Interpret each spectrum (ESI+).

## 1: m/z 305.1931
(69.0696,5%) <C5H9+>
(83.0853,6%) <C6H11+>
(97.1009,7%) <C7H13+>
(149.0418,5%) <C9H9S+>
(153.0368,5%) <C8H9OS+>
(161.0419,6%) <C10H9S+>
(163.0575,7%) <C10H11S+>
(167.0523,4%) <C9H11OS+>
(175.0575,10%) <C11H11S+>
(177.0732,7%) <C11H13S+>
(189.0731,15%) <C12H13S+>
(191.0890,5%) <C12H15S+>
(203.0888,20%) <C13H15S+>
(205.1043,5%) <C13H17S+>
(217.1044,22%) <C14H17S+ (C5H12O lost)>
(231.1201,19%) <C15H19S+ (C4H10O lost)>
(245.1354,8%) <C16H21S+ (C3H8O lost)>
(305.1932,100%) <precursor>
-> Tentative composition C19H29OS+. RT = 19.0 min

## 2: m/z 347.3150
(57.0696,52%) <C4H9+>
(71.0852,100%) <C5H11+>
(83.0851,12%) <C6H11+>
(85.1009,92%) <C6H13+>
(89.0594,78%)
(119.0850,10%) <C9H11+>
(121.1008,11%) <C9H13+>
(133.0852,19%)
(133.1008,12%) <C10H13+>
(135.1165,13%) <C10H15+>
(145.1004,10%)
(147.1161,10%) <C11H15+>
(151.0960,23%) <C6H15O4+>
(159.1166,14%)
(161.1319,9%) <C12H17+>
(173.1317,14%)
(177.1269,12%)
(297.2570,24%)
-> Likely formula C20H42O4 ([M+H]+, ion C20H43O4+). Likely class: Organooxygen compounds. RT = 20.1 min.
Chance of each structure for C20H42O4 [M+H]+: 2-[2-(2-tetradecoxyethoxy)ethoxy]ethanol, CCCCCCCCCCCCCCOCCOCCOCCO, p=52% | something else, p=48%

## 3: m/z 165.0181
(81.0332,1%) <C5H5O+ (C3O3 lost)>
(137.0232,11%) <C7H5O3+ (CO lost)>
(165.0181,100%) <precursor>
-> The ion is C8H5O4+. RT = 17.7 min.
Chance of each structure: O=C1Oc2cccc(O)c2C1=O as [M+H]+ (in silico), p=6% | 6-hydroxy-1-benzofuran-2,3-dione, O=C1Oc2cc(O)ccc2C1=O as [M+H]+, p=6% | 2,5-dihydroxybicyclo[4.2.0]octa-1,3,5-triene-7,8-dione, O=c1c(=O)c2c(O)ccc(O)c12 as [M+H]+, p=6% | 2-formyl-4,6-dihydroxybenzoic acid, O=Cc1cc(O)cc(O)c1C(=O)O as [M+H-H2O]+, p=5% | something else, p=77%

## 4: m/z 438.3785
(57.0696,40%) <C4H9+>
(59.0489,50%) <C3H7O+>
(69.0694,6%) <C5H9+>
(71.0853,100%) <C5H11+>
(83.0849,6%) <C6H11+>
(89.0591,11%)
(97.1004,10%) <C7H13+>
(100.9343,4%)
(103.0614,4%)
(103.0748,6%) <C5H11O2+>
(113.1317,7%) <C8H17+>
(117.0908,38%) <C6H13O2+>
(133.0852,8%)
(150.0118,4%)
(156.9384,4%)
(306.1479,4%)
(362.2095,6%)
(387.2343,4%)
-> Likely formula C23H48O6 ([M+NH4]+, ion C23H52NO6+). Likely class: Organooxygen compounds. RT = 20.2 min

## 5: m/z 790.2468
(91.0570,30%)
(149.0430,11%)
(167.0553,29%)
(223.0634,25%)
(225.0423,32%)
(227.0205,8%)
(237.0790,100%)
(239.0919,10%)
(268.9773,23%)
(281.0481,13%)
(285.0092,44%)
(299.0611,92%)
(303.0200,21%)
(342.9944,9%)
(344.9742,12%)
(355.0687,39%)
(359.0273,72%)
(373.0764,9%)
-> Unknown. RT = 23.5 min

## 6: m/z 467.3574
(59.0489,100%) <C3H7O+>
(75.9649,3%)
(83.0851,7%) <C6H11+>
(89.0840,3%)
(101.0958,17%) <C6H13O+>
(115.1400,3%)
(117.0909,30%) <C6H13O2+>
(123.1660,3%)
(146.9409,3%)
(147.0157,3%)
(149.0233,7%)
(185.1333,3%)
(217.8652,4%)
(244.7707,3%)
(254.0177,4%)
(287.8612,3%)
(307.2130,3%)
(357.9558,5%)
-> The ion is C24H51O8+. This ion alone may not settle the call. RT = 17.1 min

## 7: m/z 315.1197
(93.0304,1%)
(111.0414,2%) <C4H8NaO2+>
(171.0045,3%)
(189.0148,1%)
(245.0780,23%) <C12H14NaO4+ (C4H6O lost)>
(246.0819,2%)
(259.0572,5%) <C12H12NaO5+ (C4H8 lost)>
(269.0996,1%)
(269.1893,1%)
(287.1110,2%)
(297.2231,1%)
(315.1198,100%) <precursor>
-> Likely formula C16H20O5 ([M+Na]+, ion C16H20NaO5+). Likely class: Benzene and substituted derivatives. RT = 15.8 min.
Chance of each structure for C16H20O5 [M+Na]+: CCCCOC(=O)c1ccccc1C(=O)OCC1(C)CO1 (in silico), p=8% | 2-O-butanoyl 1-O-butyl benzene-1,2-dicarboxylate, CCCCOC(=O)c1ccccc1C(=O)OC(=O)CCC, p=7% | something else, p=85%

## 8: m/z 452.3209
(56.8925,4%)
(57.0332,100%) <C3H5O+>
(59.0488,18%) <C3H7O+>
(69.0696,6%) <C5H9+>
(75.0440,5%) <C3H7O2+>
(81.0694,18%) <C6H9+>
(87.0436,49%) <C4H7O2+>
(97.0643,11%) <C6H9O+>
(99.0800,44%) <C6H11O+>
(101.0955,5%) <C6H13O+>
(115.0749,52%) <C6H11O2+>
(117.0913,4%)
(157.1220,68%) <C9H17O2+>
(161.8872,4%)
(277.2986,4%)
(285.1853,4%)
(341.2254,3%)
(402.8602,5%)
-> Likely formula C22H42O8 ([M+NH4]+, ion C22H46NO8+). RT = 18.0 min

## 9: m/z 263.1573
(151.0323,3%) <C7H7N2S+>
(207.0948,18%) <C11H15N2S+ (C4H8 lost)>
(208.0982,2%)
(263.1573,100%) <precursor>
-> Likely formula C15H22N2S ([M+H]+, ion C15H23N2S+). RT = 18.8 min.
Chance of each structure for C15H22N2S [M+H]+: N,N-dibutyl-1,3-benzothiazol-2-amine, CCCCN(CCCC)c1nc2ccccc2s1, p=49% | 1-butyl-2-butylsulfanylbenzimidazole, CCCCSc1nc2ccccc2n1CCCC, p=3% | something else, p=48%

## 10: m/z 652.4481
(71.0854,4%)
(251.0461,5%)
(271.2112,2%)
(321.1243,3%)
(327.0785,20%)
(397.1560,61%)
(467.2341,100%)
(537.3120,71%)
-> Not annotated. RT = 24.3 min

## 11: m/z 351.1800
(59.0489,12%) <C3H7O+>
(69.0697,12%) <C5H9+>
(149.0233,100%) <C8H5O3+>
(150.0268,2%)
(167.0338,2%)
(207.0651,27%) <C11H11O4+>
(217.0858,33%) <C13H13O3+>
(235.0961,2%)
(273.0285,3%)
(275.1276,5%) <C16H19O4+ (C3H8O2 lost)>
(351.1797,14%) <precursor>
-> Tentative composition C19H27O6+. Likely class: Benzene and substituted derivatives. RT = 13.2 min

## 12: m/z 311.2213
(95.0853,4%)
(109.1009,14%) <C8H13+>
(123.1165,4%)
(125.0959,3%)
(135.0802,6%) <C9H11O+>
(137.0959,8%) <C9H13O+>
(137.1322,3%)
(139.0752,14%) <C8H11O2+>
(149.1323,12%) <C11H17+>
(151.1479,15%) <C11H19+>
(153.0907,3%)
(167.1429,8%) <C11H19O+>
(175.1478,4%)
(191.1429,6%) <C13H19O+>
(193.1585,7%) <C13H21O+>
(195.1377,100%) <C12H19O2+>
(199.0962,3%)
(255.1579,3%)
-> The ion is C18H31O4+. RT = 19.3 min

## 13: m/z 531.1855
(133.0283,11%) <C8H5O2+>
(143.0491,4%) <C10H7O+>
(149.0232,100%) <C8H5O3+>
(171.0438,11%) <C11H7O2+>
(175.0389,8%) <C10H7O3+>
(177.0546,4%)
(189.0545,36%) <C11H9O3+>
(193.0494,52%) <C10H9O4+>
(219.0649,2%)
(233.0806,10%) <C13H13O4+>
(255.0858,8%) <C12H15O6+>
(281.1021,10%) <C14H17O6+>
(341.0653,41%) <C18H13O7+>
(359.0758,26%) <C18H15O8+>
(369.0940,2%)
(385.0916,54%) <C20H17O8+>
(429.1176,32%) <C22H21O9+>
(473.1440,8%) <C24H25O10+ (C3H6O lost)>
-> Tentative composition C27H31O11+. RT = 12.7 min

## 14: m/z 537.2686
(79.0539,21%) <C6H7+>
(91.0539,29%) <C7H7+>
(93.0697,17%) <C7H9+>
(97.0645,34%) <C6H9O+>
(105.0695,29%) <C8H9+>
(117.0697,24%) <C9H9+>
(119.0853,48%) <C9H11+>
(121.0646,13%) <C8H9O+>
(131.0488,17%) <C9H7O+>
(131.0853,15%) <C10H11+>
(145.0648,19%) <C10H9O+>
(145.1010,100%) <C11H13+>
(147.0804,35%) <C10H11O+>
(149.0231,15%) <C8H5O3+>
(149.0595,16%) <C9H9O2+>
(173.0959,23%) <C12H13O+>
(191.1062,15%) <C12H15O2+>
(193.0492,19%) <C10H9O4+>
-> The ion is C28H41O10+. RT = 14.0 min

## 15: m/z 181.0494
(91.0540,27%) <C7H7+ (C2H2O4 lost)>
(93.0697,12%) <C7H9+ (C2O4 lost)>
(95.0490,5%) <C6H7O+ (C3H2O3 lost)>
(105.0333,63%) <C7H5O+ (C2H4O3 lost)>
(121.0283,2%)
(149.0233,100%) <C8H5O3+ (CH4O lost)>
(163.0390,3%)
(181.0497,63%) <precursor>
-> The ion is C9H9O4+. RT = 13.2 min

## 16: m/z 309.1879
(179.0524,39%) <C10H11OS+>
(195.0836,3%)
(197.0629,4%)
(253.1254,100%) <C14H21O2S+ (C4H8 lost)>
(254.1287,7%)
-> Tentative composition C18H29O2S+. RT = 19.1 min

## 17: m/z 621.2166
(59.0489,2%)
(149.0231,100%) <C8H5O3+>
(189.0544,13%) <C11H9O3+>
(193.0493,30%) <C10H9O4+>
(233.0807,3%)
(241.0309,3%)
(255.0861,3%)
(269.0650,8%) <C12H13O7+>
(295.0813,17%) <C14H15O7+>
(295.1164,3%)
(309.0966,4%)
(309.1329,8%) <C16H21O6+>
(341.0652,39%) <C18H13O7+>
(359.0748,3%)
(385.0913,20%) <C20H17O8+>
(403.1013,2%)
(429.1175,9%) <C22H21O9+>
(549.3615,2%)
-> Tentative composition C30H37O14+. RT = 14.3 min

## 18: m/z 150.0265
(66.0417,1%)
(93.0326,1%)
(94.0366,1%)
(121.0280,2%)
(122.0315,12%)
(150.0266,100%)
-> Not annotated. RT = 19.2 min

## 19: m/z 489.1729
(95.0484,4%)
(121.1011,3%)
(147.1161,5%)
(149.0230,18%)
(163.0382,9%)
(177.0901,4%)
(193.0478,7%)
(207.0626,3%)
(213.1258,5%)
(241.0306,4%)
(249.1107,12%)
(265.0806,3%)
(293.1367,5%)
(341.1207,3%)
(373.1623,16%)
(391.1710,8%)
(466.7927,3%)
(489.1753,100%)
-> No confident match or formula. RT = 15.1 min

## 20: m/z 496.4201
(57.0330,4%) <C3H5O+>
(57.0696,33%) <C4H9+>
(59.0489,39%) <C3H7O+>
(71.0853,100%) <C5H11+>
(83.0846,7%) <C6H11+>
(89.0587,6%)
(97.1003,9%) <C7H13+>
(111.1160,4%)
(111.9221,4%)
(113.1314,7%) <C8H17+>
(117.0907,31%) <C6H13O2+>
(163.0145,3%)
(165.8848,3%)
(284.1278,3%)
(326.1390,3%)
(398.2340,12%)
(440.2415,3%)
(454.2910,6%)
-> Likely formula C26H54O7 ([M+NH4]+, ion C26H58NO7+). Likely class: Organooxygen compounds. RT = 20.7 min.
Chance of each structure for C26H54O7 [M+NH4]+: CCCCCCCCOCC(C)OCC(C)OCC(C)OCC(C)OCC(C)OCC(C)O (in silico), p=14% | CCCCC(CC)COCC(C)OCC(C)OCC(C)OCC(C)OCC(C)OCC(C)O (in silico), p=6% | CCCCCCCCOC(C)COC(C)COC(C)COC(C)COC(C)COC(C)CO, p=4% | something else, p=76%

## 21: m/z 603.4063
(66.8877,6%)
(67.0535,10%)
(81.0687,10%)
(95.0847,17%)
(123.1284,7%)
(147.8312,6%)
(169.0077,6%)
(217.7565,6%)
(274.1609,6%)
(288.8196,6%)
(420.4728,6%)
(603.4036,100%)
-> No confident match or formula. RT = 23.7 min

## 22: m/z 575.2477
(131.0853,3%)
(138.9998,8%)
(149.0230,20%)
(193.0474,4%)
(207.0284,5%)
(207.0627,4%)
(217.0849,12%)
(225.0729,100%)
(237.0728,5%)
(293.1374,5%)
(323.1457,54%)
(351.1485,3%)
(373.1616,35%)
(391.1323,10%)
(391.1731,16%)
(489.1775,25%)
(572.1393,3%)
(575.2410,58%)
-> No confident match or formula. RT = 17.1 min

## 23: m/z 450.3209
(52.9043,4%)
(69.0697,14%) <C5H9+>
(80.9539,4%)
(92.0717,4%)
(94.0009,4%)
(95.8958,3%)
(99.1178,4%)
(105.0332,56%) <C7H5O+>
(111.1164,100%) <C8H15+>
(189.0905,96%) <C12H13O2+>
(192.0374,4%)
(199.1673,11%)
(207.0996,6%)
(239.0950,3%)
(295.2292,4%)
(375.0130,4%)
(398.3001,4%)
(450.3195,11%) <precursor>
-> The ion is C26H44NO5+. RT = 20.4 min

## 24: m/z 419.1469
(76.0248,3%)
(84.0370,3%)
(142.9385,18%) <C2H4ClOS2+>
(155.1062,3%) <C9H15O2+>
(178.1398,3%)
(190.7850,3%)
(307.0216,10%) <C12H16ClO3S2+>
(419.1466,100%) <precursor>
-> The ion is C20H32ClO3S2+. RT = 24.4 min

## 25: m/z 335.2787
(57.0696,20%) <C4H9+>
(71.0853,42%) <C5H11+>
(83.0853,6%) <C6H11+>
(85.1009,59%) <C6H13+>
(89.0594,100%)
(95.0851,3%)
(99.1161,2%)
(107.0699,11%) <C4H11O3+>
(133.0857,42%)
(135.0795,3%)
(135.1156,2%)
(147.1159,2%)
(151.0962,9%) <C6H15O4+>
(163.1113,2%)
(177.1109,4%)
(195.1223,11%) <C8H19O5+>
-> Likely formula C18H38O5 ([M+H]+, ion C18H39O5+). Likely class: Organooxygen compounds. RT = 17.9 min.
Chance of each structure for C18H38O5 [M+H]+: 2-[2-[2-(2-decoxyethoxy)ethoxy]ethoxy]ethanol, CCCCCCCCCCOCCOCCOCCOCCO, p=53% | something else, p=47%

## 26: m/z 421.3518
(57.0332,2%)
(57.0697,37%) <C4H9+>
(59.0489,52%) <C3H7O+>
(69.0696,5%) <C5H9+>
(71.0853,100%) <C5H11+>
(72.0885,3%)
(83.0853,4%) <C6H11+>
(87.0436,3%)
(89.0596,5%)
(97.1009,7%) <C7H13+>
(101.0954,2%)
(111.1162,3%)
(113.1316,3%)
(117.0908,20%) <C6H13O2+>
(151.0965,7%) <C6H15O4+>
(321.1427,2%)
-> Likely formula C23H48O6 ([M+H]+, ion C23H49O6+). Likely class: Organooxygen compounds. RT = 20.2 min.
Chance of each structure for C23H48O6 [M+H]+: CCCCCCCCOCC(C)OCC(C)OCC(C)OCC(C)OCC(C)O (in silico), p=8% | CCCCCCCCOC(C)COC(C)COC(C)COC(C)COC(C)CO, p=6% | CCCCC(CC)COCC(C)OCC(C)OCC(C)OCC(C)OCC(C)O (in silico), p=6% | CCCCC(CC)COC(C)COC(C)COC(C)COC(C)COC(C)CO, p=3% | something else, p=77%

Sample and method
Source given for the study: environmental samples
Acquired on: Q Exactive
Preparation in this study: Solid-phase extraction (PPL) of seawater and microlayer samples, then untargeted LC-MS/MS on a Q Exactive.
Setting: seaspray mesocosm
Material: filter
Extract: solid-phase extraction (PPL)
Study: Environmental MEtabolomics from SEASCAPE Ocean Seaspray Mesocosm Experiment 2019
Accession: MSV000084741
